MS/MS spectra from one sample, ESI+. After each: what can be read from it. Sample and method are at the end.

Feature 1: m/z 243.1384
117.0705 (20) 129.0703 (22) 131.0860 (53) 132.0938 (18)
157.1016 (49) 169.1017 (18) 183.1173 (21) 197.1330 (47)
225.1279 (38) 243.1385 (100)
Ion formula C16H19O2+; adduct and structure open. Retention 13.2 min.

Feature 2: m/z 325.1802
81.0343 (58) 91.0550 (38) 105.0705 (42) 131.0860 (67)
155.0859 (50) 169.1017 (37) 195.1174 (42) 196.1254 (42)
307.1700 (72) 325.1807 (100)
Ion formula C21H25O3+; adduct and structure open. Retention 13.2 min.

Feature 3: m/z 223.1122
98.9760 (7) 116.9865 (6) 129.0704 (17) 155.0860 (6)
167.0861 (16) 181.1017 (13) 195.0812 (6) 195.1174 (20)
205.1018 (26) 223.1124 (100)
Ion formula C16H15O+; adduct and structure open. Retention 13.2 min.

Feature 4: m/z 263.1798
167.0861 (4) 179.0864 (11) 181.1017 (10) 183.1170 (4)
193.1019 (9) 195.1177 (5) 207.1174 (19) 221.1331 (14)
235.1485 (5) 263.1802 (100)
Ion formula C20H23+; adduct and structure open. Retention 13.2 min.

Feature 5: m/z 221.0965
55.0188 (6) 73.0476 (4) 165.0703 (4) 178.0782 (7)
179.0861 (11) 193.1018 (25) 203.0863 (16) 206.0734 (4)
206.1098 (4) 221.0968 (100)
Ion formula C16H13O+; adduct and structure open. Retention 13.3 min.

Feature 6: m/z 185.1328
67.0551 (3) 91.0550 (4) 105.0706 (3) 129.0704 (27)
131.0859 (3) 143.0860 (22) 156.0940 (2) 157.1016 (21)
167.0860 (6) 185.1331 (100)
Ion formula C14H17+; adduct and structure open. Retention 13.3 min.

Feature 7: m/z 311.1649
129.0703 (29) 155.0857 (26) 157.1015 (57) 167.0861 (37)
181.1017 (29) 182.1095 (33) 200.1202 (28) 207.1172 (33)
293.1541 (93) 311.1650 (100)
Ion formula C20H23O3+; adduct and structure open. Retention 13.3 min.

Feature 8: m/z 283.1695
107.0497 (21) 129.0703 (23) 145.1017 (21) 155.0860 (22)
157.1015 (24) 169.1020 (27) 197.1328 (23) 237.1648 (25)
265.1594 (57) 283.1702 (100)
Ion formula C19H23O2+; adduct and structure open. Retention 13.3 min.

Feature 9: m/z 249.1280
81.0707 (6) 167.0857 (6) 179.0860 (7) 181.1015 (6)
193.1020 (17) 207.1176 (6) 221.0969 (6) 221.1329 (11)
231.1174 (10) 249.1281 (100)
Ion formula C18H17O+; adduct and structure open. Retention 13.3 min.

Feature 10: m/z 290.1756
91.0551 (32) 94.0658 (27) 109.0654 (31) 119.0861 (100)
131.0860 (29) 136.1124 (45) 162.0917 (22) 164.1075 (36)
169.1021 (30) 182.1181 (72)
Ion formula C17H24NO3+; adduct and structure open. Retention 13.3 min.

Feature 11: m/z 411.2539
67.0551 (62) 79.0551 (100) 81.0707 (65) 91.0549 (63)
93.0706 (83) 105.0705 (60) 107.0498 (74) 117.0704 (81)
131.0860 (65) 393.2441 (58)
Ion formula C26H35O4+; adduct and structure open. Retention 13.3 min.

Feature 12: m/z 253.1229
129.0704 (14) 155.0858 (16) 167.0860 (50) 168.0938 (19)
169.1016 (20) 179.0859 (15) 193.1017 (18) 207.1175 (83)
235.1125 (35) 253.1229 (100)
Ion formula C17H17O2+; adduct and structure open. Retention 13.4 min.

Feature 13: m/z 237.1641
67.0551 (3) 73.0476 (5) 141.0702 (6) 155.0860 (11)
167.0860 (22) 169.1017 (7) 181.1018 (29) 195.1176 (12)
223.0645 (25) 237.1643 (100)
Ion formula C18H21+; adduct and structure open. Retention 13.4 min.

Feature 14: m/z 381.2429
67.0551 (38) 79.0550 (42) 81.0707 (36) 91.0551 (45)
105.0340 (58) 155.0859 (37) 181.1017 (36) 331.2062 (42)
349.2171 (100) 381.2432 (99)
Ion formula C25H33O3+; adduct and structure open. Retention 13.4 min.

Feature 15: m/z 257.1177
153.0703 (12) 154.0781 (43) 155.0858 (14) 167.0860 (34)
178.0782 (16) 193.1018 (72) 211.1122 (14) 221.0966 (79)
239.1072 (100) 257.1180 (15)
Ion formula C16H17O3+; adduct and structure open. Retention 13.5 min.

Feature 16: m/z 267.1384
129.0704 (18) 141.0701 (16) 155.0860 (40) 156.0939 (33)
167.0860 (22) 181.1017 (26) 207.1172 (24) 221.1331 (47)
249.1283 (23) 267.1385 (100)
Ion formula C18H19O2+; adduct and structure open. Retention 13.5 min.

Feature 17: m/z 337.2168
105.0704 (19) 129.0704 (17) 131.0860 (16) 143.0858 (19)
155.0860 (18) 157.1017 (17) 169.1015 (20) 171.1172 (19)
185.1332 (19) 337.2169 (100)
Ion formula C23H29O2+; adduct and structure open. Retention 13.5 min.

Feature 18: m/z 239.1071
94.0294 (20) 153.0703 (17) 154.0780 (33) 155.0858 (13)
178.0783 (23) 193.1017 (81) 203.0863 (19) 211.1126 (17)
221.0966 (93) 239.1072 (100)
Ion formula C16H15O2+; adduct and structure open. Retention 13.6 min.

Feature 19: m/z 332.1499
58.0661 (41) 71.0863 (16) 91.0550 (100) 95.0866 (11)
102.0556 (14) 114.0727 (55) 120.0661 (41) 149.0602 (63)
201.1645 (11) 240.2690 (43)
Ion formula C18H22NO5+; adduct and structure open. Retention 13.6 min.

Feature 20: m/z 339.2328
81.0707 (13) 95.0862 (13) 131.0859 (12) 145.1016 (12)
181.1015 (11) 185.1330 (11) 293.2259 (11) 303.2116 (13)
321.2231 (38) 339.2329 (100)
Ion formula C23H31O2+; adduct and structure open. Retention 13.6 min.
Possible structures (probability): Digitoxigenin, CC12CCC(O)CC1CCC1C2CCC2(C)C(C3=CC(=O)OC3)CCC12O as [M+H-2H2O]+ 0.17 | O=C1CCCC=CCC2C(CC(O)C2CCCCCc2ccccc2)O1 as [M+H-H2O]+ 0.06 | Rostafuroxin, CC12CCC(O)CC1CCC1C2CCC2(C)C(O)(c3ccoc3)CCC12O as [M+H-2H2O]+ 0.03 | something else 0.74

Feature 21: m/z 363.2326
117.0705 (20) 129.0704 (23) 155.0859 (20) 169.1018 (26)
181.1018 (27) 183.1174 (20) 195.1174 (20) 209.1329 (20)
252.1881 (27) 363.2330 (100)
Ion formula C25H31O2+; adduct and structure open. Retention 13.7 min.

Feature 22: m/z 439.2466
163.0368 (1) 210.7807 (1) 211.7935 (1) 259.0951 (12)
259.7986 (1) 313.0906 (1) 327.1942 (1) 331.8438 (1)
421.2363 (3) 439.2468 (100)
Ion C25H36NaO5+, likely [M+Na]+ of C25H36O5; structure open. Retention 13.7 min.
Possible structures for C25H36O5 [M+Na]+ (probability): Macrolactin M, CCC1CCCC=CC=CC(O)CC(O)CC=CC=CC(O)CC=CC=CC(=O)O1 0.50 | something else 0.50

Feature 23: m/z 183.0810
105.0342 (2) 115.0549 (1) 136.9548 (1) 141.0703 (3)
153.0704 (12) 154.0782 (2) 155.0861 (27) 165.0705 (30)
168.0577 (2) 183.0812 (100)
Ion formula C13H11O+; adduct and structure open. Retention 13.8 min.

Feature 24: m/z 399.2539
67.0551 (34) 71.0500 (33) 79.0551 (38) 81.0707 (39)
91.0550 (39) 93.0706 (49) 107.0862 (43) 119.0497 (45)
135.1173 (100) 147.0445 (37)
Ion formula C25H35O4+; adduct and structure open. Retention 13.9 min.

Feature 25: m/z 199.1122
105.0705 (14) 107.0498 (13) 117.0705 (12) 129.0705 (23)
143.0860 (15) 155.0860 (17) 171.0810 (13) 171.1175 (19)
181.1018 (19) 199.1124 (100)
Ion formula C14H15O+; adduct and structure open. Retention 13.9 min.

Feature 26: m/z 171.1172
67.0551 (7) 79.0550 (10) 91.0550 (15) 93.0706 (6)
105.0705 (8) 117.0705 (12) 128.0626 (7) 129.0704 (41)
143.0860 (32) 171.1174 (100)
Ion formula C13H15+; adduct and structure open. Retention 13.9 min.

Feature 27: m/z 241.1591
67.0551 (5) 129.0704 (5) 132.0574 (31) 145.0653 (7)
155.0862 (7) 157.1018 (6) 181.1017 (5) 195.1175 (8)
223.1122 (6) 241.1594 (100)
Best ion formula, uncertain: C17H21O+. Retention 13.9 min.

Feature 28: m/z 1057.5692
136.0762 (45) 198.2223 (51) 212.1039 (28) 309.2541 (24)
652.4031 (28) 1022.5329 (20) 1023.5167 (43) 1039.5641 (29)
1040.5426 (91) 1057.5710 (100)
Ion C49H77N12O14+, likely [M+H]+ of C49H76N12O14; structure open. Class: Carboxylic acids and derivatives. Retention 13.9 min.
Possible structures for C49H76N12O14 [M+H]+ (probability): Iturin A-4, CC(C)CCCCCCCCCC1CC(O)=NC(CC(N)=O)C(O)=NC(Cc2ccc(O)cc2)C(O)=NC(CC(N)=O)C(O)=NC(CCC(N)=O)C(=O)N2CCCC2C(O)=NC(CC(N)=O)C(O)=NC(CO)C(O)=N1 0.17 | C-15 iturin A, CCC(C)CCCCCCCCC1CC(=O)NC(CC(N)=O)C(=O)NC(Cc2ccc(O)cc2)C(=O)NC(CC(N)=O)C(=O)NC(CCC(N)=O)C(=O)N2CCCC2C(=O)NC(CC(N)=O)C(=O)NC(CO)C(=O)N1 0.04 | something else 0.79

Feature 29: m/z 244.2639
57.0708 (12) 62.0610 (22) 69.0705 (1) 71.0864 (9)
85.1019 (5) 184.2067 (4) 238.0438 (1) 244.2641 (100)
Ion C15H34NO+, likely [M+H]+ of C15H33NO; structure open. Retention 13.9 min.
Possible structures for C15H33NO [M+H]+ (probability): 2-(tridecan-2-ylamino)ethanol, CCCCCCCCCCCC(C)NCCO 0.16 | something else 0.84

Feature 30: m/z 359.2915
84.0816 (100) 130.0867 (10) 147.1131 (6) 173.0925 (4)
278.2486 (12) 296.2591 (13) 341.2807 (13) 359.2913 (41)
Ion C19H39N2O4+, likely [M+H]+ of C19H38N2O4; structure open. Class: Carboxylic acids and derivatives. Retention 13.9 min.
Possible structures for C19H38N2O4 [M+H]+ (probability): CCCCCCCCCCC(O)CC(=O)NC(CCCCN)C(=O)O (in silico) 0.12 | something else 0.88

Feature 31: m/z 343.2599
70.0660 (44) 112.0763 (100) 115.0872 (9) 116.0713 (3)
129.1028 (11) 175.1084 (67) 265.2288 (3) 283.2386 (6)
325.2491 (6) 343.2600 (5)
Ion C18H35N2O4+, likely [M+H]+ of C18H34N2O4; structure open. Class: Carboxylic acids and derivatives. Retention 14.0 min.
Possible structures for C18H34N2O4 [M+H]+ (probability): CCCCCCCCCCC(=O)NCCCC(NC(C)=O)C(=O)O (in silico) 0.12 | CCCCCCCCCCC(=O)NC(CCCNC(C)=O)C(=O)O (in silico) 0.11 | something else 0.77

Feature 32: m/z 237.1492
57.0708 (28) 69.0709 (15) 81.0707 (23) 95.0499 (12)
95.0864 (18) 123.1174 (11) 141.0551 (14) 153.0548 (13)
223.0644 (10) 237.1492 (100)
Ion formula C14H21O3+; adduct and structure open. Retention 14.0 min.

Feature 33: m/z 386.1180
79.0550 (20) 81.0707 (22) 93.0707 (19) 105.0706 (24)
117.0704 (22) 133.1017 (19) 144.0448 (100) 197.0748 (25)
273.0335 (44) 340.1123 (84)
Ion C19H20N3O4S+, likely [M+H]+ of C19H19N3O4S; structure open. Retention 14.1 min.
Possible structures for C19H19N3O4S [M+H]+ (probability): CC(C)CC(NC(=O)c1csc(C(=O)c2c[nH]c3ccccc23)n1)C(=O)O (in silico) 0.08 | CCC(C)C(NC(=O)c1csc(C(=O)c2c[nH]c3ccccc23)n1)C(=O)O (in silico) 0.04 | something else 0.88

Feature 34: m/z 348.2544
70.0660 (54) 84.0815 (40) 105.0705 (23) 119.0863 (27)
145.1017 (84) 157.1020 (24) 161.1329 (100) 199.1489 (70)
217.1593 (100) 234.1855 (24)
Ion formula C21H34NO3+; adduct and structure open. Retention 14.1 min.

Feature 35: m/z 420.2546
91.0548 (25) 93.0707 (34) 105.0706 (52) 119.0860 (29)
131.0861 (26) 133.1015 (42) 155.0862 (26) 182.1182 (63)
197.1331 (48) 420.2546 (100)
Ion formula C27H34NO3+; adduct and structure open. Retention 14.2 min.

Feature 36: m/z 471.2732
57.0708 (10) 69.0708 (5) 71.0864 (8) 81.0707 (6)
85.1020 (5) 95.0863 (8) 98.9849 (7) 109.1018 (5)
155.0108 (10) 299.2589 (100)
Lipid LPG 15:0 (C21H43O9P, [M+H]+); chains and positions are not fixed. Retention 14.2 min.

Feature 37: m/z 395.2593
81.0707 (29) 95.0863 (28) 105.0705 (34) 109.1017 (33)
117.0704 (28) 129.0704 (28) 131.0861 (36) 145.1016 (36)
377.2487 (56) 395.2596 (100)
Ion formula C26H35O3+; adduct and structure open. Retention 14.2 min.

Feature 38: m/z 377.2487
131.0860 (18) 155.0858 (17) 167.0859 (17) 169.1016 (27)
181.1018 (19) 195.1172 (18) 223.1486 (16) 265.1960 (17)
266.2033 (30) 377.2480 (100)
Best ion formula, uncertain: C26H33O2+. Co-elutes with scan 37, which gives this ion as a fragment: possibly formed in the source. Retention 14.2 min.

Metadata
Organism: Bacillus amyloliquefaciens
Instrument: Q Exactive
Preparation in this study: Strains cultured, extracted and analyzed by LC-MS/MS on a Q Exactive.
Strain: GZYCT-4
Project: Tiny Earth JGI strains Batch 1
